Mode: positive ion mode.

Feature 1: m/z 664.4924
207.226|5; 268.274|14; 299.269|15; 521.465|13 C33H61O4+ (C2H10NO4P lost)
522.460|9; 523.472|100 C33H63O4+ (C2H8NO4P lost); 524.479|44; 525.474|6
What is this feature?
Composition C35H71NO8P+; not identified further. Class: Glycerophospholipids. Retention 10.2 min.

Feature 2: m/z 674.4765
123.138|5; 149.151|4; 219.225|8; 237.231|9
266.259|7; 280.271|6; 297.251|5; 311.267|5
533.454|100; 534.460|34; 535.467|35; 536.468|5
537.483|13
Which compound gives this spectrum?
Composition C36H69NO8P+; not identified further. Class: Glycerophospholipids. Retention 10.3 min.

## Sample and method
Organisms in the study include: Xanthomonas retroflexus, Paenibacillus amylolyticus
Acquired on: microTOF LC
Extract: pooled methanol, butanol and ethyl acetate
Medium: 50% tryptic soy agar
Time: 48 h
Study: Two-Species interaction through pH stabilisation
Tags: Metabolomics, Bacteria
MassIVE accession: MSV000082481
